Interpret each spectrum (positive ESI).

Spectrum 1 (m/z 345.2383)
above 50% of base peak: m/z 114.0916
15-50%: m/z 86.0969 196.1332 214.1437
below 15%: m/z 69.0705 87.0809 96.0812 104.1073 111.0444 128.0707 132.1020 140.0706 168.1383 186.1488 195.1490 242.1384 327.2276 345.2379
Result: Likely formula C17H32N2O5 ([M+H]+, ion C17H33N2O5+). Class: Fatty Acyls. Retention 202 s.
Peak assignments: 69.0705 C5H9+; 86.0969 C5H12N+; 87.0809 C5H11O+; 96.0812 C6H10N+; 104.1073 C5H14NO+; 111.0444 C6H7O2+; 114.0916 C6H12NO+; 128.0707 C6H10NO2+; 168.1383 C10H18NO+; 186.1488 C10H20NO2+; 196.1332 C11H18NO2+; 214.1437 C11H20NO3+; 242.1384 C12H20NO4+; 345.2379 C17H33N2O5+ (precursor)

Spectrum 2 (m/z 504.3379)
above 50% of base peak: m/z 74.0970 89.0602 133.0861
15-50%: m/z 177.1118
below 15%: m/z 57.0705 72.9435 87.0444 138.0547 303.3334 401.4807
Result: The ion is C22H50NO11+. Class: Organooxygen compounds. Retention 201 s.
Peak assignments: 57.0705 C4H9+; 87.0444 C4H7O2+; 89.0602 C4H9O2+; 133.0861 C6H13O3+; 177.1118 C8H17O4+

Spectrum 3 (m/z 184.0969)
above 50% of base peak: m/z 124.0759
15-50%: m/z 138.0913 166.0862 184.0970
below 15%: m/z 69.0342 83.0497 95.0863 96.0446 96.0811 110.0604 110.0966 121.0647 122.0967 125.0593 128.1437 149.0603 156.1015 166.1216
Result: The ion is C9H14NO3+. Retention 194 s.
Peak assignments: 110.0604 C6H8NO+; 124.0759 C7H10NO+; 138.0913 C8H12NO+; 166.0862 C9H12NO2+; 184.0970 C9H14NO3+ (precursor)

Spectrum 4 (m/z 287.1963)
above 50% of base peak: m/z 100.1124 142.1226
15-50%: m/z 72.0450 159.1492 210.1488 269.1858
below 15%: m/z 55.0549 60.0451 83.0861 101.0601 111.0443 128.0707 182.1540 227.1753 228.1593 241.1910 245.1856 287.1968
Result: The ion is C14H27N2O4+. Class: Fatty Acyls. Retention 192 s.
Peak assignments: 55.0549 C4H7+; 60.0451 C2H6NO+; 72.0450 C3H6NO+; 83.0861 C6H11+; 100.1124 C6H14N+; 142.1226 C8H16NO+; 159.1492 C8H19N2O+; 182.1540 C11H20NO+; 210.1488 C12H20NO2+; 228.1593 C12H22NO3+; 269.1858 C14H25N2O3+; 287.1968 C14H27N2O4+ (precursor)

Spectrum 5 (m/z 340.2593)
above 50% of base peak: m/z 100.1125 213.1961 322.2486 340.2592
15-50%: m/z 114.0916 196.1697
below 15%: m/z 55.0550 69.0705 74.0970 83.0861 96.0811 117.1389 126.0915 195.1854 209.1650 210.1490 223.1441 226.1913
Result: Likely formula C18H33N3O3 ([M+H]+, ion C18H34N3O3+). Retention 197 s.
Peak assignments: 55.0550 C4H7+; 69.0705 C5H9+; 74.0970 C4H12N+; 83.0861 C6H11+; 96.0811 C6H10N+; 100.1125 C6H14N+; 114.0916 C6H12NO+; 117.1389 C6H17N2+; 126.0915 C7H12NO+; 196.1697 C12H22NO+; 209.1650 C12H21N2O+; 210.1490 C12H20NO2+; 213.1961 C12H25N2O+; 223.1441 C12H19N2O2+; 226.1913 C12H24N3O+; 340.2592 C18H34N3O3+ (precursor)
Ranked candidates for C18H33N3O3 [M+H]+: O=C1CCCCCNC(=O)CCCCC(=O)NCCCCCCN1 (in silico) 0.17; O=C1CCCCCNC(=O)CCCCCNC(=O)CCCCCN1 0.12; something else 0.71

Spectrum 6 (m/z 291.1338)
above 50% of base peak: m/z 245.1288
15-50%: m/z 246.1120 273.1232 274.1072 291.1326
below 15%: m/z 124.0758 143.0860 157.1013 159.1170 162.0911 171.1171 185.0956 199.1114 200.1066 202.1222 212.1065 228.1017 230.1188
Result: The ion is C15H19N2O4+. Retention 195 s.
Peak assignments: 124.0758 C7H10NO+; 143.0860 C11H11+; 157.1013 C12H13+; 159.1170 C12H15+; 162.0911 C10H12NO+; 171.1171 C13H15+; 199.1114 C14H15O+; 200.1066 C13H14NO+; 228.1017 C14H14NO2+; 230.1188 C14H16NO2+; 245.1288 C14H17N2O2+; 273.1232 C15H17N2O3+; 274.1072 C15H16NO4+; 291.1326 C15H19N2O4+ (precursor)

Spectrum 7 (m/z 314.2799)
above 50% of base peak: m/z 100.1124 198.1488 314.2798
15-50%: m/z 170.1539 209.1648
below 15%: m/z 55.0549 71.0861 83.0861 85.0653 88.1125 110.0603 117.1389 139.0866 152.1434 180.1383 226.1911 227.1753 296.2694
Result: Likely formula C17H35N3O2 ([M+H]+, ion C17H36N3O2+). Retention 199 s.
Peak assignments: 83.0861 C6H11+; 88.1125 C5H14N+; 100.1124 C6H14N+; 117.1389 C6H17N2+; 170.1539 C10H20NO+; 198.1488 C11H20NO2+; 227.1753 C12H23N2O2+; 314.2798 C17H36N3O2+ (precursor)
Ranked candidates for C17H35N3O2 [M+H]+: CCCCCNC(=O)CCCCC(=O)NCCCCCCN (in silico) 0.20; something else 0.80

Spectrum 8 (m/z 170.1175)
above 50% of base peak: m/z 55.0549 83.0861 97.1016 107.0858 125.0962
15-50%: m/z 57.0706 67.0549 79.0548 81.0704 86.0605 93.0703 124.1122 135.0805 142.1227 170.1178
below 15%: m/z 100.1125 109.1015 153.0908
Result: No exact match. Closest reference: Azelaic acid, O=C(O)CCCCCCCC(=O)O ([M+H-H2O]+ 171.1016), shifted by -0.9840 (+HN -O). That gives C9H16NO2+. The link is tentative. Retention 199 s.
Peak assignments: 55.0549 C4H7+; 67.0549 C5H7+; 79.0548 C6H7+; 81.0704 C6H9+; 83.0861 C6H11+; 86.0605 C4H8NO+; 93.0703 C7H9+; 97.1016 C7H13+; 100.1125 C6H14N+; 107.0858 C8H11+; 124.1122 C8H14N+; 125.0962 C8H13O+; 135.0805 C9H11O+; 170.1178 C9H16NO2+ (precursor)

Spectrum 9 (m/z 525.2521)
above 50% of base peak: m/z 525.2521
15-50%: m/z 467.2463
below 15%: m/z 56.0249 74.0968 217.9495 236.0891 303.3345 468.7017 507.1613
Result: No confident match or formula. Retention 192 s.

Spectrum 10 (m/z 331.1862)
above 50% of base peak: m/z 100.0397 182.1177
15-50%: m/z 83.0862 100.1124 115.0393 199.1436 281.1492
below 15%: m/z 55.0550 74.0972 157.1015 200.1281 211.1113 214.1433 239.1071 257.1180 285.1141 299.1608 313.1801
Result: Likely formula C15H26N2O6 ([M+H]+, ion C15H27N2O6+). Retention 201 s.
Peak assignments: 55.0550 C4H7+; 74.0972 C4H12N+; 83.0862 C6H11+; 100.0397 C4H6NO2+; 100.1124 C6H14N+; 115.0393 C5H7O3+; 157.1015 C12H13+; 182.1177 C10H16NO2+; 200.1281 C10H18NO3+; 299.1608 C14H23N2O5+

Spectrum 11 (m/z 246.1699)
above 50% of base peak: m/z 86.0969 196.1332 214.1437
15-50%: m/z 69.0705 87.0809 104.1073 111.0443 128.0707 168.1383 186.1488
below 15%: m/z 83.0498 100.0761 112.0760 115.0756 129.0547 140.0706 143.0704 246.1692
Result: The ion is C12H24NO4+. Retention 204 s.
Peak assignments: 69.0705 C5H9+; 83.0498 C5H7O+; 86.0969 C5H12N+; 87.0809 C5H11O+; 100.0761 C5H10NO+; 104.1073 C5H14NO+; 111.0443 C6H7O2+; 112.0760 C6H10NO+; 115.0756 C6H11O2+; 128.0707 C6H10NO2+; 129.0547 C6H9O3+; 143.0704 C7H11O3+; 168.1383 C10H18NO+; 186.1488 C10H20NO2+; 196.1332 C11H18NO2+; 214.1437 C11H20NO3+; 246.1692 C12H24NO4+ (precursor)

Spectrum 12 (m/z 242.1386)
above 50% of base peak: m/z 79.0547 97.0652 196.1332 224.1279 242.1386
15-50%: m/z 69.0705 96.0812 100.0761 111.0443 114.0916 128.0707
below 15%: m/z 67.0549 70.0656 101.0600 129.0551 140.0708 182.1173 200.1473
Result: Likely formula C12H19NO4 ([M+H]+, ion C12H20NO4+). Retention 195 s.
Peak assignments: 67.0549 C5H7+; 69.0705 C5H9+; 70.0656 C4H8N+; 79.0547 C6H7+; 96.0812 C6H10N+; 97.0652 C6H9O+; 100.0761 C5H10NO+; 101.0600 C5H9O2+; 111.0443 C6H7O2+; 114.0916 C6H12NO+; 128.0707 C6H10NO2+; 129.0551 C6H9O3+; 140.0708 C7H10NO2+; 182.1173 C10H16NO2+; 196.1332 C11H18NO2+; 224.1279 C12H18NO3+; 242.1386 C12H20NO4+ (precursor)
Ranked candidates for C12H19NO4 [M+H]+: 6-(7-oxabicyclo[2.2.1]heptan-2-ylamino)-6-oxohexanoic acid, O=C(O)CCCCC(=O)NC1CC2CCC1O2 0.27; something else 0.73

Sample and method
Source given for the study: environmental samples
Acquired on: Q Exactive HF
Preparation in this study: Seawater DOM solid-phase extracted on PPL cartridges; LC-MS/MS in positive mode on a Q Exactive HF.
Run details: setting: incubation experiment E3; extract: PPL solid-phase extraction; material: seawater dissolved organic matter; method: LC-MS/MS positive mode, Q Exactive HF
Project: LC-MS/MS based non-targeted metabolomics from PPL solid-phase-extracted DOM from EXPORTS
